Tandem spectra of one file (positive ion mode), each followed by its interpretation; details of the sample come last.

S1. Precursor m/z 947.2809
147.044 -> I=110 C9H7O2+, 167.033 -> I=36, 209.043 -> I=100 C10H9O5+, 293.101 -> I=70 C15H17O6+, 317.065 -> I=51 C16H13O7+, 331.081 -> I=1000 C17H15O7+, 332.083 -> I=191, 333.085 -> I=33, 335.075 -> I=106 C16H15O8+, 493.134 -> I=131 C23H25O12+, 494.138 -> I=38, 785.226 -> I=136 C38H41O18+ (C6H10O5 lost), 786.227 -> I=68, 787.233 -> I=21, 947.282 -> I=122 precursor
Result: Ion formula C44H51O23+; adduct and structure open. Class: Flavonoids. Retention 5.1 min.

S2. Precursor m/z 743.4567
85.028 -> I=146 C4H5O2+, 99.046 -> I=181, 127.038 -> I=204 C6H7O3+, 145.047 -> I=227, 149.128 -> I=117, 159.116 -> I=251 C12H15+, 163.038 -> I=149 C9H7O3+, 163.062 -> I=113, 187.147 -> I=151 C14H19+, 241.200 -> I=139, 249.218 -> I=112, 253.202 -> I=152, 255.209 -> I=427, 271.206 -> I=262 C19H27O+, 273.225 -> I=113, 327.121 -> I=126 C19H19O5+, 365.319 -> I=155 C27H41+, 383.328 -> I=1000 C27H43O+, 384.330 -> I=333, 401.341 -> I=406 C27H45O2+, 402.340 -> I=120, 545.388 -> I=153
Result: Ion formula C39H67O13+; adduct and structure open. Retention 5.7 min.

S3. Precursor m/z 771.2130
101.073 -> I=46, 112.048 -> I=44, 125.105 -> I=51, 133.068 -> I=66, 147.043 -> I=769 C9H7O2+, 148.047 -> I=102, 157.097 -> I=53, 169.064 -> I=58 C12H9O+, 173.063 -> I=47, 197.054 -> I=43, 203.062 -> I=51, 293.099 -> I=283, 294.098 -> I=47, 316.057 -> I=40, 317.064 -> I=1000 C16H13O7+, 318.070 -> I=180, 319.076 -> I=84, 465.923 -> I=41, 586.612 -> I=40, 622.021 -> I=47, 646.446 -> I=54, 657.035 -> I=39
Result: Ion formula C37H39O18+; adduct and structure open. Retention 6.1 min.

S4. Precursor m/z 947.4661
85.030 -> I=149, 97.028 -> I=100 C5H5O2+, 97.099 -> I=128, 127.041 -> I=225, 145.050 -> I=1000 C6H9O4+, 146.053 -> I=122, 163.061 -> I=934 C6H11O5+, 164.068 -> I=137, 177.061 -> I=93, 179.142 -> I=128 C12H19O+, 197.152 -> I=106, 211.170 -> I=129 C13H23O2+, 245.228 -> I=198, 253.066 -> I=105, 263.235 -> I=452, 264.239 -> I=141, 281.246 -> I=713 C18H33O2+, 282.249 -> I=133, 289.092 -> I=114 C12H17O8+, 325.112 -> I=728 C12H21O10+, 326.116 -> I=106, 332.087 -> I=101 C17H16O7+•
Result: Ion C42H75O23+, likely [M+H]+ of C42H74O23; structure open. Retention 6.5 min.
Chance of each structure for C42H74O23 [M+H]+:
  0.19 CC(CCCCCCC=CCCCCCCCC(=O)OC1OC(CO)C(O)C(O)C1OC1OC(CO)C(O)C(O)C1O)OC1OC(CO)C(O)C(O)C1OC1OC(CO)C(O)C(O)C1O
  0.81 not listed

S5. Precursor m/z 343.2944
82.073 -> I=52, 85.101 -> I=51 C6H13+, 97.063 -> I=54, 97.102 -> I=62, 123.117 -> I=39, 124.120 -> I=45, 140.111 -> I=50, 164.985 -> I=40, 165.028 -> I=50, 174.081 -> I=39, 183.174 -> I=162 C12H23O+ (C7H16N2O2 lost), 219.101 -> I=60, 223.041 -> I=43, 228.094 -> I=64, 240.232 -> I=1000 C15H30NO+ (C4H9NO2 lost), 241.236 -> I=165, 245.186 -> I=38, 255.130 -> I=58, 257.938 -> I=39, 301.019 -> I=53, 304.909 -> I=40, 318.880 -> I=38
Result: Ion formula C19H39N2O3+; adduct and structure open. Class: Carboxylic acids and derivatives. Retention 7.2 min.

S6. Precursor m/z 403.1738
83.009 -> I=38, 91.055 -> I=72, 93.069 -> I=163 C7H9+, 99.043 -> I=49, 105.070 -> I=496 C8H9+, 106.076 -> I=125, 111.045 -> I=87 C6H7O2+, 115.959 -> I=100, 117.958 -> I=53, 118.982 -> I=45, 119.049 -> I=1000 C8H7O+, 120.051 -> I=194, 121.065 -> I=267 C8H9O+, 129.054 -> I=72 C6H9O3+, 131.069 -> I=43, 137.061 -> I=65, 147.065 -> I=44 C6H11O4+, 183.223 -> I=42, 265.103 -> I=69, 312.931 -> I=47, 373.954 -> I=41, 393.976 -> I=39
Result: Ion C22H27O7+, likely [M+H]+ of C22H26O7; structure open. Retention 7.4 min.
Chance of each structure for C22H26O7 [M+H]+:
  0.06 Cc1ccc(C2OC3COC(c4ccc(CO)cc4)OC3C(C(O)CO)O2)cc1 (in silico)
  0.04 Cc1ccc(C2OCC3OC(c4ccc(CO)cc4)OC(C(O)CO)C3O2)cc1 (in silico)
  0.04 Cc1ccc(C(=O)OCC(O)C(O)C(O)C2COC(c3ccc(C)cc3)O2)cc1 (in silico)
  0.86 not listed

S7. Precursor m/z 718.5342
97.107 -> I=145, 135.124 -> I=130, 137.126 -> I=94, 158.914 -> I=112, 177.204 -> I=122, 206.882 -> I=165, 262.248 -> I=173, 264.009 -> I=104, 312.795 -> I=97, 313.284 -> I=97, 349.287 -> I=107, 405.909 -> I=107, 454.974 -> I=107, 575.512 -> I=349, 576.498 -> I=112 C36H66NO4+ (C3H11O4P lost), 577.516 -> I=1000 C37H69O4+ (C2H8NO4P lost), 578.377 -> I=137, 578.520 -> I=473, 579.533 -> I=97 C37H71O4+ (C2H6NO4P lost), 583.332 -> I=97, 586.020 -> I=97, 677.030 -> I=112
Result: PE 34:1, C39H76NO8P, [M+H]+; phosphatidylethanolamine by its class-specific fragments. Sum composition; the individual chains are not resolved. Retention 12.6 min.

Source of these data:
Species: Solanum tuberosum
Acquired on: maXis Impact
Sample: strain: Purple Majesty; flesh color: Purple; treatment: raw (unprocessed); method: C18 reversed-phase, positive polarity, maXis Impact; material: potato tuber
Dataset: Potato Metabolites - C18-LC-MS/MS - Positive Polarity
Tags: Potato metabolites
